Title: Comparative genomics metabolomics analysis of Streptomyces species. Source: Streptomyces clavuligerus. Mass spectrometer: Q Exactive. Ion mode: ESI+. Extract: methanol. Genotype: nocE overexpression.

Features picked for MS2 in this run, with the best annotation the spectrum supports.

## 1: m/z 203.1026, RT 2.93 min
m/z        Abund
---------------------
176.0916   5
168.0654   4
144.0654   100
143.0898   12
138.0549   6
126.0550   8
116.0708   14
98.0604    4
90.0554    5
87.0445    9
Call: The ion is C8H15N2O4+. (p = 1.00).
Peak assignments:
  87.0445 C4H7O2+ (loss of C4H8N2O2)
  90.0554 C3H8NO2+ (loss of C5H7NO2)
  116.0708 C5H10NO2+ (loss of C3H5NO2)
  126.0550 C6H8NO2+ (loss of C2H7NO2)
  138.0549 C7H8NO2+ (loss of CH7NO2)
  144.0654 C6H10NO3+ (loss of C2H5NO)
  176.0916 C7H14NO4+ (loss of HCN)

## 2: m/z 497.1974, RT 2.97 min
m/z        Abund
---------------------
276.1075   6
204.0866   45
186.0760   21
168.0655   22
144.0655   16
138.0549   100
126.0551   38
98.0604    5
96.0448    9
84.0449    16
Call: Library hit: (NAG)(NAM)-None; C19H32N2O13; [M+H]+; C(C)(OC1C(NC(C)=O)C(O)OC(CO)C1OC1OC(CO)C(O)C(O)C1NC(C)=O)C(=O)O. Belongs to Organic oxygen compounds > Organooxygen compounds.
Peak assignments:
  84.0449 C4H6NO+
  98.0604 C5H8NO+
  126.0551 C6H8NO2+
  138.0549 C7H8NO2+
  144.0655 C6H10NO3+
  168.0655 C8H10NO3+
  186.0760 C8H12NO4+
  204.0866 C8H14NO5+ HexNAc oxonium
  276.1075 C11H18NO7+ from *C1C(CO)OC(O)C(NC(C)=O)C1OC(C)C(=O)O

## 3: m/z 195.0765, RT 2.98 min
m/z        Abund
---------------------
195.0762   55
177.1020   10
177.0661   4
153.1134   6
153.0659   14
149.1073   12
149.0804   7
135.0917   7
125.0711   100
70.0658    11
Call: The ion is C9H11N2O3+. (p = 0.98).
Peak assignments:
  70.0658 C4H8N+ (loss of C5H3NO3)
  125.0711 C6H9N2O+ (loss of C3H2O2)
  153.0659 C7H9N2O2+ (loss of C2H2O)
  177.0661 C9H9N2O2+ (loss of H2O)
  195.0762 C9H11N2O3+ (precursor)

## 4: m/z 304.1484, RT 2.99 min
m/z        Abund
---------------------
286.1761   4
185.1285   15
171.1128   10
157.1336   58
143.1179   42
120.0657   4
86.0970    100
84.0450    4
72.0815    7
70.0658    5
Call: C12H22N3O6+; most likely C12H21N3O6 as [M+H]+. No structure assigned. (p = 0.98).
Chance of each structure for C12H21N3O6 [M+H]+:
  0.10 Gly-Ile-Asp, CCC(C)C(NC(=O)CN)C(=O)NC(CC(=O)O)C(=O)O
  0.06 Gly-Leu-Asp, CC(C)CC(NC(=O)CN)C(=O)NC(CC(=O)O)C(=O)O
  0.84 something else
Peak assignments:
  70.0658 C4H8N+
  72.0815 C4H10N+
  86.0970 C5H12N+
  143.1179 C7H15N2O+ (loss of C5H7NO5)
  157.1336 C8H17N2O+ (loss of C4H5NO5)
  171.1128 C8H15N2O2+ (loss of C4H7NO4)
  185.1285 C9H17N2O2+ (loss of C3H5NO4)

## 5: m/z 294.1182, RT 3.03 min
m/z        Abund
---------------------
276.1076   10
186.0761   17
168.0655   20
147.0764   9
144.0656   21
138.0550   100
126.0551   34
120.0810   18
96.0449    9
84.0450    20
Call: Level 2: N-Acetylmuramic Acid | C11H19NO8 | [M+H]+ | C1(OC(C)C(=O)O)C(O)C(CO)OC(O)C1NC(C)=O. Class: Organooxygen compounds.
Peak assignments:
  84.0450 C4H6NO+
  96.0449 C5H6NO+ (loss of C6H14O7)
  126.0551 C6H8NO2+ (loss of C5H12O6)
  138.0550 C7H8NO2+ (loss of C4H12O6)
  144.0656 C6H10NO3+ (loss of C5H10O5)
  168.0655 C8H10NO3+ (loss of C3H10O5)
  186.0761 C8H12NO4+ (loss of C3H8O4)
  276.1076 C11H18NO7+ (loss of H2O)

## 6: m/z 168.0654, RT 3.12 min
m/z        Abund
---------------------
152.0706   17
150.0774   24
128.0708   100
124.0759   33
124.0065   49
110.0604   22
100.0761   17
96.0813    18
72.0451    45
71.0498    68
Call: The ion is C8H10NO3+. (p = 0.99).
Peak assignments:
  71.0498 C4H7O+ (loss of C4H3NO2)
  72.0451 C3H6NO+ (loss of C5H4O2)
  96.0813 C6H10N+ (loss of C2O3)
  110.0604 C6H8NO+ (loss of C2H2O2)
  124.0759 C7H10NO+ (loss of CO2)

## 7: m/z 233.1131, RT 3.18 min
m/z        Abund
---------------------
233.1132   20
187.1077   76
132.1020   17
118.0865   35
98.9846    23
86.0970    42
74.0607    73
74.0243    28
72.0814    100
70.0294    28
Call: C9H17N2O5+; most likely C9H16N2O5 as [M+H]+. No structure assigned. (p = 0.99).
Peak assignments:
  70.0294 C3H4NO+ (loss of C6H13NO4)
  72.0814 C4H10N+ (loss of C5H7NO5)
  74.0243 C2H4NO2+ (loss of C7H13NO3)
  74.0607 C3H8NO+ (loss of C6H9NO4)
  86.0970 C5H12N+ (loss of C4H5NO5)
  118.0865 C5H12NO2+ (loss of C4H5NO3)
  132.1020 C6H14NO2+ (loss of C3H3NO3)
  187.1077 C8H15N2O3+ (loss of CH2O2)
  233.1132 C9H17N2O5+ (precursor)

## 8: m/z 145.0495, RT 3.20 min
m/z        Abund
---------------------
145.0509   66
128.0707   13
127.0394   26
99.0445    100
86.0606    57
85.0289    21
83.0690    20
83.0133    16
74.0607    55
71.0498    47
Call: The ion is C6H9O4+. (p = 1.00).
Peak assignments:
  71.0498 C4H7O+ (loss of C2H2O3)
  83.0133 C4H3O2+ (loss of C2H6O2)
  85.0289 C4H5O2+ (loss of C2H4O2)
  99.0445 C5H7O2+ (loss of CH2O2)
  127.0394 C6H7O3+ (loss of H2O)
  145.0509 C6H9O4+ (precursor)

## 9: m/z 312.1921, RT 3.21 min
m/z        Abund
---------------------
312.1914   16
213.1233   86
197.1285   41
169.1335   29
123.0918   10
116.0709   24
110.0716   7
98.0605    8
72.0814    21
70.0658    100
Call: [M+H]+, C15H25N3O4, CC(C)C(N)C(=O)N1CCCC1C(=O)N1CCCC1C(=O)O, Val-pro-pro [level 2]. Belongs to Organic Polymers > Polypeptides.
Peak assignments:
  70.0658 C4H8N+ pyrrolinium (proline/pyrrolidine immonium)
  72.0814 C4H10N+ valine immonium
  116.0709 C5H10NO2+ from *N1CCCC1C(=O)O
  169.1335 C9H17N2O+ from *C1CCCN1C(=O)C(N)C(C)C
  197.1285 C10H17N2O2+ from *C(=O)C1CCCN1C(=O)C(N)C(C)C
  213.1233 C10H17N2O3+ from *N1CCCC1C(=O)N1CCCC1C(=O)O
  312.1914 C15H26N3O4+ (precursor)

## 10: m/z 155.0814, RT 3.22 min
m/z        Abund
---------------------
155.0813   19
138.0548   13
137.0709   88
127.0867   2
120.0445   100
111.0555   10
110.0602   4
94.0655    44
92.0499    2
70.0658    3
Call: C7H11N2O2+; most likely C7H10N2O2 as [M+H]+. No structure assigned. (p = 0.75).
Peak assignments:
  94.0655 C6H8N+ (loss of CH3NO2)
  111.0555 C5H7N2O+ (loss of C2H4O)
  120.0445 C7H6NO+ (loss of H2O + NH3)
  137.0709 C7H9N2O+ (loss of H2O)
  138.0548 C7H8NO2+ (loss of NH3)
  155.0813 C7H11N2O2+ (precursor)

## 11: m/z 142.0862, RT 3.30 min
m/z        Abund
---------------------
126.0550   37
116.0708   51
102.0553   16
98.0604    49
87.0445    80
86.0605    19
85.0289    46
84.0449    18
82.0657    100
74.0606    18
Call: The ion is C7H12NO2+. (p = 0.94).
Peak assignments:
  74.0606 C3H8NO+ (loss of C4H4O)
  82.0657 C5H8N+ (loss of C2H4O2)
  84.0449 C4H6NO+ (loss of C3H6O)
  85.0289 C4H5O2+ (loss of C3H7N)
  86.0605 C4H8NO+ (loss of C3H4O)
  87.0445 C4H7O2+ (loss of C3H5N)
  98.0604 C5H8NO+ (loss of C2H4O)
  102.0553 C4H8NO2+ (loss of C3H4)
  116.0708 C5H10NO2+ (loss of C2H2)
  126.0550 C6H8NO2+ (loss of CH4)

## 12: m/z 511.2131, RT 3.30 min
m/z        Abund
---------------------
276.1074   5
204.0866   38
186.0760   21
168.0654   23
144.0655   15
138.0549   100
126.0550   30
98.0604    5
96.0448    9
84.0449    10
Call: The ion is C20H35N2O13+. Likely class: Organooxygen compounds. (p = 1.00).
Peak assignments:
  84.0449 C4H6NO+
  96.0448 C5H6NO+
  98.0604 C5H8NO+
  126.0550 C6H8NO2+
  138.0549 C7H8NO2+
  144.0655 C6H10NO3+
  168.0654 C8H10NO3+
  186.0760 C8H12NO4+
  204.0866 C8H14NO5+
  276.1074 C11H18NO7+
